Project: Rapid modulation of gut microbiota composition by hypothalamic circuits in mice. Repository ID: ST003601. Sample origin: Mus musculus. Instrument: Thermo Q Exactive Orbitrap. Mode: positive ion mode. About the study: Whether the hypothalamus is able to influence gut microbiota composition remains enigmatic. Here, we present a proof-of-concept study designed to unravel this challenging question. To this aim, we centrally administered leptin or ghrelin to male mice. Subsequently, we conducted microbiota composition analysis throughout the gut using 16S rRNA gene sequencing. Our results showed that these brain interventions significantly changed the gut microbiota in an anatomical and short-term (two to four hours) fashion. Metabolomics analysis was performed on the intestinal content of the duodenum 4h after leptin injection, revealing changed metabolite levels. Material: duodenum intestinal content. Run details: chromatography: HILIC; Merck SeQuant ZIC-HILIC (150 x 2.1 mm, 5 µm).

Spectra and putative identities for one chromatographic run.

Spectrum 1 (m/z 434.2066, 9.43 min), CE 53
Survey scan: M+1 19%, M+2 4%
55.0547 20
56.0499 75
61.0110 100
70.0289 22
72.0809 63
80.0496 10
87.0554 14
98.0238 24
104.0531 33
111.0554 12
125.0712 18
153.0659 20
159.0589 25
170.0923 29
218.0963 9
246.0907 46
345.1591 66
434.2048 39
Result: Likely formula C17H31N5O6S ([M+H]+, ion C17H32N5O6S+). Class: Carboxylic acids and derivatives.
Peak assignments: 55.0547 = C4H7+ | 56.0499 = C3H6N+ | 61.0110 = C2H5S+ | 70.0289 = C3H4NO+ | 72.0809 = C4H10N+ | 80.0496 = C5H6N+ | 87.0554 = C3H7N2O+ | 98.0238 = C4H4NO2+ | 104.0531 = C4H10NS+ | 111.0554 = C5H7N2O+ | 125.0712 = C6H9N2O+ | 153.0659 = C7H9N2O2+ | 159.0589 = C6H11N2OS+ | 170.0923 = C7H12N3O2+ | 246.0907 = C9H16N3O3S+ (loss of C8H16N2O3) | 345.1591 = C14H25N4O4S+ (loss of C3H7NO2) | 434.2048 = precursor
Chance of each structure for C17H31N5O6S [M+H]+: 18% CSCCC(NC(=O)C(N)CC(N)=O)C(=O)NC(C(=O)NC(C)C(=O)O)C(C)C (in silico) | 82% not listed

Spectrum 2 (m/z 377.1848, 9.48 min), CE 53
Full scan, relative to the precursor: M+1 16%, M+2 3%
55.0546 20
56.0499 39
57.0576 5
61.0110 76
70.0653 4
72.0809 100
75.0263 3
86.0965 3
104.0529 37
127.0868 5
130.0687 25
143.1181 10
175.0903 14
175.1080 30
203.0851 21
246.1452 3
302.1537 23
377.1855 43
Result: Likely formula C15H28N4O5S ([M+H]+, ion C15H29N4O5S+).
Peak assignments: 55.0546 = C4H7+ | 56.0499 = C3H6N+ | 61.0110 = C2H5S+ | 72.0809 = C4H10N+ | 104.0529 = C4H10NS+ | 127.0868 = C6H11N2O+ | 130.0687 = C6H12NS+ | 143.1181 = C7H15N2O+ | 175.0903 = C7H15N2OS+ | 175.1080 = C7H15N2O3+ | 203.0851 = C8H15N2O2S+ (loss of C7H14N2O3) | 302.1537 = C13H24N3O3S+ (loss of C2H5NO2) | 377.1855 = precursor
Chance of each structure for C15H28N4O5S [M+H]+: 20% CSCCC(N)C(=O)NC(C)C(=O)NC(C(=O)NCC(=O)O)C(C)C (in silico) | 80% not listed

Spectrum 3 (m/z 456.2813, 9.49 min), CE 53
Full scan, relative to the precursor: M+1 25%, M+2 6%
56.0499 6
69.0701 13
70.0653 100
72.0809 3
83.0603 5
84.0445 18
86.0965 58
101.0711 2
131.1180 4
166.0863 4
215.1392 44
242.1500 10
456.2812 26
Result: The ion is C21H38N5O6+.
Peak assignments: 56.0499 = C3H6N+ | 69.0701 = C5H9+ | 70.0653 = C4H8N+ | 83.0603 = C4H7N2+ | 84.0445 = C4H6NO+ | 86.0965 = C5H12N+ | 166.0863 = C9H12NO2+ | 215.1392 = C10H19N2O3+ | 242.1500 = C11H20N3O3+ | 456.2812 = precursor

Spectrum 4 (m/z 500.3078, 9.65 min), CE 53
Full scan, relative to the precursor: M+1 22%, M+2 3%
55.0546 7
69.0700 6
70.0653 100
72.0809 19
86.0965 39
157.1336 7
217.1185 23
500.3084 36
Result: The ion is C23H42N5O7+.
Peak assignments: 55.0546 = C4H7+ | 69.0700 = C5H9+ | 70.0653 = C4H8N+ | 72.0809 = C4H10N+ | 86.0965 = C5H12N+ | 157.1336 = C8H17N2O+ | 217.1185 = C9H17N2O4+ | 500.3084 = precursor

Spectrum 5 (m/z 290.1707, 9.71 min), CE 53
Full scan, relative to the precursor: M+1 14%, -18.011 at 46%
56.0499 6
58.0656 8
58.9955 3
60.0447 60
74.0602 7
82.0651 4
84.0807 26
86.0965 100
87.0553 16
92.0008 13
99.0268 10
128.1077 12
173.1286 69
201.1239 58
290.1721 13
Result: Likely formula C12H23N3O5 ([M+H]+, ion C12H24N3O5+).
Peak assignments: 56.0499 = C3H6N+ | 58.0656 = C3H8N+ | 60.0447 = C2H6NO+ | 74.0602 = C3H8NO+ | 84.0807 = C5H10N+ | 86.0965 = C5H12N+ | 87.0553 = C3H7N2O+ | 92.0008 = C4N2O+• | 128.1077 = C7H14NO+ (loss of C5H10N2O4) | 173.1286 = C8H17N2O2+ (loss of C4H7NO3) | 201.1239 = C9H17N2O3+ (loss of C3H7NO2) | 290.1721 = precursor
Chance of each structure for C12H23N3O5 [M+H]+: 7% Ser-Ile-Ala, CCC(C)C(NC(=O)C(N)CO)C(=O)NC(C)C(=O)O | 5% Leu-Ser-Ala, CC(C)CC(N)C(=O)NC(CO)C(=O)NC(C)C(=O)O | 5% Ser-Leu-Ala, CC(C)CC(NC(=O)C(N)CO)C(=O)NC(C)C(=O)O | 83% not listed

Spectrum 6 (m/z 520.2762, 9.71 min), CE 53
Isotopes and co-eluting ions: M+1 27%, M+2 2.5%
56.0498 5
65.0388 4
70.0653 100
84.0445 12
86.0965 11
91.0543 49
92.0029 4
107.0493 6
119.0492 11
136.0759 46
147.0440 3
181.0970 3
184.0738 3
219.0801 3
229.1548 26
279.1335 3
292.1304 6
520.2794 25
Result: Likely formula C25H37N5O7 ([M+H]+, ion C25H38N5O7+).
Peak assignments: 56.0498 = C3H6N+ | 70.0653 = C4H8N+ | 84.0445 = C4H6NO+ | 86.0965 = C5H12N+ | 91.0543 = C7H7+ | 107.0493 = C7H7O+ | 119.0492 = C8H7O+ | 136.0759 = C8H10NO+ | 229.1548 = C11H21N2O3+ | 292.1304 = C14H18N3O4+ | 520.2794 = precursor

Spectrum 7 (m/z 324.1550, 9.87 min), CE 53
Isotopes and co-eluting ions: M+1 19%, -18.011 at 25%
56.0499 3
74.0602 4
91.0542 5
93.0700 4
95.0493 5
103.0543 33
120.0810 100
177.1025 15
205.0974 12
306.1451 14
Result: Likely formula C15H21N3O5 ([M+H]+, ion C15H22N3O5+). Class: Carboxylic acids and derivatives.
Peak assignments: 74.0602 = C3H8NO+ | 91.0542 = C7H7+ | 93.0700 = C7H9+ | 95.0493 = C6H7O+ | 103.0543 = C8H7+ | 120.0810 = C8H10N+ | 177.1025 = C10H13N2O+ (loss of C5H9NO4) | 205.0974 = C11H13N2O2+ (loss of C4H9NO3) | 306.1451 = C15H20N3O4+ (loss of H2O)
Chance of each structure for C15H21N3O5 [M+H]+: 28% Gly-Phe-Thr, CC(O)C(NC(=O)C(Cc1ccccc1)NC(=O)CN)C(=O)O | 72% not listed

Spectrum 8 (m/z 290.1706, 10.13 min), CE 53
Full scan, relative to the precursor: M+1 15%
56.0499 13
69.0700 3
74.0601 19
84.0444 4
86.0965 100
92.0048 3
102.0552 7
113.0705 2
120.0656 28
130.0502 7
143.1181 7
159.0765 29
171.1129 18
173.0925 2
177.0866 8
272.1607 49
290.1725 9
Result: Likely formula C12H23N3O5 ([M+H]+, ion C12H24N3O5+).
Peak assignments: 56.0499 = C3H6N+ | 74.0601 = C3H8NO+ | 84.0444 = C4H6NO+ | 86.0965 = C5H12N+ | 102.0552 = C4H8NO2+ (loss of C8H16N2O3) | 120.0656 = C4H10NO3+ (loss of C8H14N2O2) | 130.0502 = C5H8NO3+ (loss of C7H16N2O2) | 143.1181 = C7H15N2O+ (loss of C5H9NO4) | 159.0765 = C6H11N2O3+ (loss of C6H13NO2) | 171.1129 = C8H15N2O2+ (loss of C4H9NO3) | 177.0866 = C6H13N2O4+ (loss of C6H11NO) | 272.1607 = C12H22N3O4+ (loss of H2O) | 290.1725 = precursor

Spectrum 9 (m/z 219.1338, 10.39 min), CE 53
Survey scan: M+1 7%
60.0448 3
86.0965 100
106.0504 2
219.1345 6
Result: The ion is C9H19N2O4+. Class: Carboxylic acids and derivatives.
Peak assignments: 86.0965 = C5H12N+ (loss of C4H7NO4) | 219.1345 = precursor

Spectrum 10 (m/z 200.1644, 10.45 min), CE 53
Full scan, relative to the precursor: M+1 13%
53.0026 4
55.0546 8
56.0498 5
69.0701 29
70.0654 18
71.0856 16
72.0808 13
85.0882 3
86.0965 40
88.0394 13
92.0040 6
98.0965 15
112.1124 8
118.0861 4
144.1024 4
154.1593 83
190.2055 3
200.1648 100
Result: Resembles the [M+H]+ spectrum of 2-methyl-2-(piperidin-1-yl)propanoic acid (CC(C)(C(=O)O)N1CCCCC1, m/z 172.1332); the precursor differs by +C2H4. Likely C11H21NO2, observed as [M+H]+. Treat the relationship as a lead only.
Peak assignments: 56.0498 = C3H6N+ (loss of C8H16O2) | 69.0701 = C5H9+ (loss of C6H13NO2) | 70.0654 = C4H8N+ (loss of C7H14O2) | 72.0808 = C4H10N+ (loss of C7H12O2) | 86.0965 = C5H12N+ (loss of C6H10O2) | 98.0965 = C6H12N+ (loss of C5H10O2) | 112.1124 = C7H14N+ (loss of C4H8O2) | 154.1593 = C10H20N+ (loss of CH2O2) | 200.1648 = precursor

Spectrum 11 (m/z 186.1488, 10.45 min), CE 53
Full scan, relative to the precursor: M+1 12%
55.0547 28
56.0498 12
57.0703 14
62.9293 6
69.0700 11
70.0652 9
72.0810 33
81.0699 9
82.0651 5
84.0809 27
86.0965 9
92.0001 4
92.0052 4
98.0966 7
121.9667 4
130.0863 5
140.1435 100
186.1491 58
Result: Likely formula C10H19NO2 ([M+H]+, ion C10H20NO2+). Class: Carboxylic acids and derivatives.
Peak assignments: 55.0547 = C4H7+ (loss of C6H13NO2) | 56.0498 = C3H6N+ (loss of C7H14O2) | 57.0703 = C4H9+ (loss of C6H11NO2) | 69.0700 = C5H9+ (loss of C5H11NO2) | 70.0652 = C4H8N+ (loss of C6H12O2) | 72.0810 = C4H10N+ (loss of C6H10O2) | 81.0699 = C6H9+ (loss of C4H11NO2) | 82.0651 = C5H8N+ (loss of C5H12O2) | 84.0809 = C5H10N+ (loss of C5H10O2) | 86.0965 = C5H12N+ (loss of C5H8O2) | 98.0966 = C6H12N+ (loss of C4H8O2) | 130.0863 = C6H12NO2+ (loss of C4H8) | 140.1435 = C9H18N+ (loss of CH2O2) | 186.1491 = precursor
Chance of each structure for C10H19NO2 [M+H]+: 6% 3-methyl-2-(pent-4-enylamino)butanoic acid, C=CCCCNC(C(=O)O)C(C)C | 4% 4-methyl-2-(2-methylpropylideneamino)pentanoic acid, CC(C)C=NC(CC(C)C)C(=O)O | 90% not listed

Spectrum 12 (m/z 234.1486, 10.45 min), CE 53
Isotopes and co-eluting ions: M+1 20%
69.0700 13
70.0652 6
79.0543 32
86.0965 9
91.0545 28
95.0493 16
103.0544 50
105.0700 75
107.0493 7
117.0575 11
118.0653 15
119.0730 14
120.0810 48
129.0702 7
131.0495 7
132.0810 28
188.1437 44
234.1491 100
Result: The ion is C14H20NO2+.
Peak assignments: 69.0700 = C5H9+ (loss of C9H11NO2) | 70.0652 = C4H8N+ (loss of C10H12O2) | 79.0543 = C6H7+ (loss of C8H13NO2) | 86.0965 = C5H12N+ (loss of C9H8O2) | 91.0545 = C7H7+ (loss of C7H13NO2) | 95.0493 = C6H7O+ (loss of C8H13NO) | 103.0544 = C8H7+ (loss of C6H13NO2) | 105.0700 = C8H9+ (loss of C6H11NO2) | 107.0493 = C7H7O+ (loss of C7H13NO) | 117.0575 = C8H7N+• | 118.0653 = C8H8N+ (loss of C6H12O2) | 119.0730 = C8H9N+• | 120.0810 = C8H10N+ (loss of C6H10O2) | 129.0702 = C10H9+ (loss of C4H11NO2) | 131.0495 = C9H7O+ (loss of C5H13NO) | 132.0810 = C9H10N+ (loss of C5H10O2) | 188.1437 = C13H18N+ (loss of CH2O2) | 234.1491 = precursor

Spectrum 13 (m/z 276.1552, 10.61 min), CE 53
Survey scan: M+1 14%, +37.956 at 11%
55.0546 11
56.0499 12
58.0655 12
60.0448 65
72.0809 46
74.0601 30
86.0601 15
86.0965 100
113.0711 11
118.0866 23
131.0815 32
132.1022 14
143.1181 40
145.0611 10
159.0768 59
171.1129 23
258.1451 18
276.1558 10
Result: Likely formula C11H21N3O5 ([M+H]+, ion C11H22N3O5+).
Peak assignments: 55.0546 = C4H7+ | 56.0499 = C3H6N+ | 58.0655 = C3H8N+ | 60.0448 = C2H6NO+ | 72.0809 = C4H10N+ | 74.0601 = C3H8NO+ | 86.0601 = C4H8NO+ (loss of C7H14N2O4) | 86.0965 = C5H12N+ (loss of C6H10N2O5) | 113.0711 = C5H9N2O+ (loss of C6H13NO4) | 118.0866 = C5H12NO2+ (loss of C6H10N2O3) | 131.0815 = C5H11N2O2+ (loss of C6H11NO3) | 132.1022 = C6H14NO2+ (loss of C5H8N2O3) | 143.1181 = C7H15N2O+ (loss of C4H7NO4) | 145.0611 = C5H9N2O3+ (loss of C6H13NO2) | 159.0768 = C6H11N2O3+ (loss of C5H11NO2) | 171.1129 = C8H15N2O2+ (loss of C3H7NO3) | 258.1451 = C11H20N3O4+ (loss of H2O) | 276.1558 = precursor
Chance of each structure for C11H21N3O5 [M+H]+: 29% Gly-Thr-Val, CC(C)C(NC(=O)C(NC(=O)CN)C(C)O)C(=O)O | 13% Ser-Ala-Val, CC(NC(=O)C(N)CO)C(=O)NC(C(=O)O)C(C)C | 3% Ala-Ser-Val, CC(N)C(=O)NC(CO)C(=O)NC(C(=O)O)C(C)C | 55% not listed

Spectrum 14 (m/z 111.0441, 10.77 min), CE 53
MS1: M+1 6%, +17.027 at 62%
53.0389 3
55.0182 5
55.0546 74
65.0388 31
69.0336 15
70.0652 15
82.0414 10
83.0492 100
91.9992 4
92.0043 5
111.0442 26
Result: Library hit: Hydroquinone; C6H6O2; [M+H]+; Oc1ccc(O)cc1. Compound class: Phenols.
Peak assignments: 53.0389 = C4H5+ (loss of C2H2O2) | 55.0182 = C3H3O+ (loss of C3H4O) | 55.0546 = C4H7+ (loss of C2O2) | 65.0388 = C5H5+ (loss of CH2O2) | 69.0336 = C4H5O+ (loss of C2H2O) | 83.0492 = C5H7O+ (loss of CO) | 111.0442 = precursor

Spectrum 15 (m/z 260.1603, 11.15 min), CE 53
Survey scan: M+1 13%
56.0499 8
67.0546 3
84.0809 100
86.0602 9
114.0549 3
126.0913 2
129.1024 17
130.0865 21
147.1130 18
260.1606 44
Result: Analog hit: Alpha-Aspartyl-lysine | NCCCCC(NC(=O)C(N)CC(=O)O)C(=O)O | [M+H]+ | delta -1.9793 | +CH2 -O. Formula C11H21N3O4, [M+H]+. The scaffold is a hypothesis.
Peak assignments: 84.0809 = C5H10N+ (loss of C6H12N2O4) | 86.0602 = C4H8NO+ (loss of C7H14N2O3) | 126.0913 = C7H12NO+ (loss of C4H10N2O3) | 129.1024 = C6H13N2O+ (loss of C5H9NO3) | 130.0865 = C6H12NO2+ (loss of C5H10N2O2) | 147.1130 = C6H15N2O2+ (loss of C5H7NO2) | 260.1606 = precursor

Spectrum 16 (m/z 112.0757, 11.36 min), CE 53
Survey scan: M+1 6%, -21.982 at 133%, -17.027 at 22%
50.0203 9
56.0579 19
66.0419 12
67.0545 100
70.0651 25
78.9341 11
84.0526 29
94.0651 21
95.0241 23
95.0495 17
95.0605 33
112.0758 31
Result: The ion is C6H10NO+.
Peak assignments: 67.0545 = C5H7+ (loss of CH3NO) | 70.0651 = C4H8N+ (loss of C2H2O) | 94.0651 = C6H8N+ (loss of H2O) | 95.0495 = C6H7O+ (loss of NH3) | 112.0758 = precursor
Chance of each structure for C6H9NO [M+H]+: 8% 4-prop-2-enylazetidin-2-one, C=CCC1CC(=O)N1 | 3% 1,2,3,6-tetrahydroazepin-7-one, O=C1CC=CCCN1 | 89% not listed

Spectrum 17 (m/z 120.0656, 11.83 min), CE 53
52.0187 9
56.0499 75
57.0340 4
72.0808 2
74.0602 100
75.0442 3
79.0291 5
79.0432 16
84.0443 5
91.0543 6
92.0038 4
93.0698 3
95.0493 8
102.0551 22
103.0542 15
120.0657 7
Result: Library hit: threonine; C4H9NO3; [M+H]+; C(N)(C(=O)O)C(C)O. Ambiguous: N-Methylserine (CNC(CO)C(=O)O) fits too. Compound class: Organic acids and derivatives > Carboxylic acids and derivatives.
Peak assignments: 56.0499 = C3H6N+ (loss of CH2O2 + H2O) | 57.0340 = C3H5O+ (loss of CH5NO2) | 74.0602 = C3H8NO+ (loss of CH2O2) | 84.0443 = C4H6NO+ (loss of 2 H2O) | 102.0551 = C4H8NO2+ (loss of H2O) | 120.0657 = precursor

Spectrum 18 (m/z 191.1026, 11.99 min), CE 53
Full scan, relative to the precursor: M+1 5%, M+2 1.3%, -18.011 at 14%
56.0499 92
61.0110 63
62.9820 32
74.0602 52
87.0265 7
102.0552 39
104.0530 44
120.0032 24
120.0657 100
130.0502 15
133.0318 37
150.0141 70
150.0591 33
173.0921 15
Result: Likely formula C7H14N2O4 ([M+H]+, ion C7H15N2O4+). Class: Carboxylic acids and derivatives.
Peak assignments: 56.0499 = C3H6N+ (loss of C4H9NO4) | 74.0602 = C3H8NO+ (loss of C4H7NO3) | 102.0552 = C4H8NO2+ (loss of C3H7NO2) | 120.0657 = C4H10NO3+ (loss of C3H5NO) | 130.0502 = C5H8NO3+ (loss of C2H7NO) | 173.0921 = C7H13N2O3+ (loss of H2O)

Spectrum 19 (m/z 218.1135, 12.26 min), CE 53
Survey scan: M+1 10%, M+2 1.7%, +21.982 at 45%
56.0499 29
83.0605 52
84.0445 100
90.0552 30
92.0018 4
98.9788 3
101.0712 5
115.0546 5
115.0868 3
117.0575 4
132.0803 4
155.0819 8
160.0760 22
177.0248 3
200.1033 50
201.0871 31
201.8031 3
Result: Likely formula C8H15N3O4 ([M+H]+, ion C8H16N3O4+). Class: Carboxylic acids and derivatives.
Peak assignments: 56.0499 = C3H6N+ (loss of C5H10N2O4) | 83.0605 = C4H7N2+ (loss of C4H9NO4) | 84.0445 = C4H6NO+ (loss of C4H10N2O3) | 90.0552 = C3H8NO2+ (loss of C5H8N2O2) | 101.0712 = C4H9N2O+ (loss of C4H7NO3) | 155.0819 = C7H11N2O2+ (loss of CH5NO2) | 200.1033 = C8H14N3O3+ (loss of H2O) | 201.0871 = C8H13N2O4+ (loss of NH3)
Chance of each structure for C8H15N3O4 [M+H]+: 52% H-Gln-Ala-OH, CC(NC(=O)C(N)CCC(N)=O)C(=O)O | 48% not listed

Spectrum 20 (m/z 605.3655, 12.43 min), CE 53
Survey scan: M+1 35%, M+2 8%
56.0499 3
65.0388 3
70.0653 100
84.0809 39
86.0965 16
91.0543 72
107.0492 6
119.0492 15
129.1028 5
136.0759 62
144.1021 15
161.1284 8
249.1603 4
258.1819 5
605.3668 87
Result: The ion is C30H49N6O7+.
Peak assignments: 70.0653 = C4H8N+ | 84.0809 = C5H10N+ | 86.0965 = C5H12N+ | 91.0543 = C7H7+ | 107.0492 = C7H7O+ | 119.0492 = C8H7O+ | 129.1028 = C6H13N2O+ | 136.0759 = C8H10NO+ | 144.1021 = C7H14NO2+ | 161.1284 = C7H17N2O2+ | 258.1819 = C12H24N3O3+ | 605.3668 = precursor

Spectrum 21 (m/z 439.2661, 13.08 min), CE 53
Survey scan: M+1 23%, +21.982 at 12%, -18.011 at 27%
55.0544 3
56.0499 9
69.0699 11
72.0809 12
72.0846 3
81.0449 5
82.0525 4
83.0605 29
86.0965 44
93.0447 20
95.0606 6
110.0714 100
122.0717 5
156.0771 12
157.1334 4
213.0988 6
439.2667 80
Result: Likely formula C20H34N6O5 ([M+H]+, ion C20H35N6O5+).
Peak assignments: 56.0499 = C3H6N+ | 69.0699 = C5H9+ | 72.0809 = C4H10N+ | 81.0449 = C4H5N2+ | 83.0605 = C4H7N2+ | 86.0965 = C5H12N+ | 93.0447 = C5H5N2+ | 95.0606 = C5H7N2+ | 110.0714 = C5H8N3+ | 122.0717 = C6H8N3+ | 156.0771 = C6H10N3O2+ | 213.0988 = C8H13N4O3+ | 439.2667 = precursor

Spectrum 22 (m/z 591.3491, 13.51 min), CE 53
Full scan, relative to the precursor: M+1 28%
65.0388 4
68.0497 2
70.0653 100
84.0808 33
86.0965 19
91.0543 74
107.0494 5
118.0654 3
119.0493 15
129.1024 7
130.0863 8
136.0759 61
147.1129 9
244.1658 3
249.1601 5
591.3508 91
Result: The ion is C29H47N6O7+. Class: Polypeptides.
Peak assignments: 70.0653 = C4H8N+ | 84.0808 = C5H10N+ | 86.0965 = C5H12N+ | 91.0543 = C7H7+ | 107.0494 = C7H7O+ | 119.0493 = C8H7O+ | 129.1024 = C6H13N2O+ | 130.0863 = C6H12NO2+ | 136.0759 = C8H10NO+ | 147.1129 = C6H15N2O2+ | 249.1601 = C14H21N2O2+ | 591.3508 = precursor

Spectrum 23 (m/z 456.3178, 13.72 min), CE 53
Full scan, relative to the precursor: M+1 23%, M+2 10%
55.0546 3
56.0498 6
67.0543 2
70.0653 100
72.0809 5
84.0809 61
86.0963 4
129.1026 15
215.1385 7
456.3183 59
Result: The ion is C22H42N5O5+.
Peak assignments: 56.0498 = C3H6N+ | 70.0653 = C4H8N+ | 72.0809 = C4H10N+ | 84.0809 = C5H10N+ | 129.1026 = C6H13N2O+ | 215.1385 = C10H19N2O3+ | 456.3183 = precursor

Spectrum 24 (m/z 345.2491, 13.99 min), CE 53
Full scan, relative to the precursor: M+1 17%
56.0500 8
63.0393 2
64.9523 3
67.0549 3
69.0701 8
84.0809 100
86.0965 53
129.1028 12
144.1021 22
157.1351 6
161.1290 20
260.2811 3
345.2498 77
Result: Likely formula C16H32N4O4 ([M+H]+, ion C16H33N4O4+). Class: Polypeptides.
Peak assignments: 56.0500 = C3H6N+ | 69.0701 = C5H9+ | 84.0809 = C5H10N+ | 86.0965 = C5H12N+ | 129.1028 = C6H13N2O+ | 144.1021 = C7H14NO2+ | 161.1290 = C7H17N2O2+ (loss of C9H16N2O2) | 345.2498 = precursor

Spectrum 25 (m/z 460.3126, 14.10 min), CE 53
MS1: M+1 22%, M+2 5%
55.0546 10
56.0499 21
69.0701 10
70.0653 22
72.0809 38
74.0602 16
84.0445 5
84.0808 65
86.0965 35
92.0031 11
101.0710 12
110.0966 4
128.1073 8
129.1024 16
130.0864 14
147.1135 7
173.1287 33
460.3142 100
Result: Likely formula C21H41N5O6 ([M+H]+, ion C21H42N5O6+). Class: Polypeptides.
Peak assignments: 55.0546 = C4H7+ | 56.0499 = C3H6N+ | 69.0701 = C5H9+ | 70.0653 = C4H8N+ | 72.0809 = C4H10N+ | 74.0602 = C3H8NO+ | 84.0445 = C4H6NO+ | 84.0808 = C5H10N+ | 86.0965 = C5H12N+ | 101.0710 = C4H9N2O+ | 110.0966 = C7H12N+ | 128.1073 = C7H14NO+ | 129.1024 = C6H13N2O+ | 130.0864 = C6H12NO2+ | 147.1135 = C6H15N2O2+ | 173.1287 = C8H17N2O2+ | 460.3142 = precursor

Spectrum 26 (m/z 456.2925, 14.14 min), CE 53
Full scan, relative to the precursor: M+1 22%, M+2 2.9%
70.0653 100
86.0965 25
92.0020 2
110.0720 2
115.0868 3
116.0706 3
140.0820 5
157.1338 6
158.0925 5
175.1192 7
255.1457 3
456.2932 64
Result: Likely formula C20H37N7O5 ([M+H]+, ion C20H38N7O5+).
Peak assignments: 70.0653 = C4H8N+ | 86.0965 = C5H12N+ | 140.0820 = C6H10N3O+ | 157.1338 = C8H17N2O+ | 158.0925 = C6H12N3O2+ | 175.1192 = C6H15N4O2+ | 456.2932 = precursor

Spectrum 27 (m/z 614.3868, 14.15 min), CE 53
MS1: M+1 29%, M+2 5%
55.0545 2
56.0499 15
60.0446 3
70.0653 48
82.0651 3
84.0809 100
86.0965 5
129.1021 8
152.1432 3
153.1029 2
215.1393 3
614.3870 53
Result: The ion is C28H52N7O8+. Class: Polypeptides.
Peak assignments: 56.0499 = C3H6N+ | 70.0653 = C4H8N+ | 84.0809 = C5H10N+ | 86.0965 = C5H12N+ | 129.1021 = C6H13N2O+ | 614.3870 = precursor

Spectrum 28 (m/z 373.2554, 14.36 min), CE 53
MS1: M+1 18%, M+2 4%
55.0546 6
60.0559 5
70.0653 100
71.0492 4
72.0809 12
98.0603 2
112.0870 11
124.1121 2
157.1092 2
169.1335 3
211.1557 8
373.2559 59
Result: Likely formula C16H32N6O4 ([M+H]+, ion C16H33N6O4+).
Peak assignments: 55.0546 = C4H7+ | 70.0653 = C4H8N+ | 72.0809 = C4H10N+ | 112.0870 = C5H10N3+ | 211.1557 = C10H19N4O+ (loss of C6H14N2O3) | 373.2559 = precursor
Chance of each structure for C16H32N6O4 [M+H]+: 50% Arg-Val-Val, CC(C)C(NC(=O)C(NC(=O)C(N)CCCN=C(N)N)C(C)C)C(=O)O | 50% not listed

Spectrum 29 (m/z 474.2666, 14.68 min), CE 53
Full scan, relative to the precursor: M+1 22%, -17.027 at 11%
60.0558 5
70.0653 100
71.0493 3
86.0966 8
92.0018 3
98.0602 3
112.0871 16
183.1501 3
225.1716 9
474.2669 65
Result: The ion is C19H36N7O7+.
Peak assignments: 70.0653 = C4H8N+ | 86.0966 = C5H12N+ | 112.0871 = C5H10N3+ | 225.1716 = C11H21N4O+ | 474.2669 = precursor
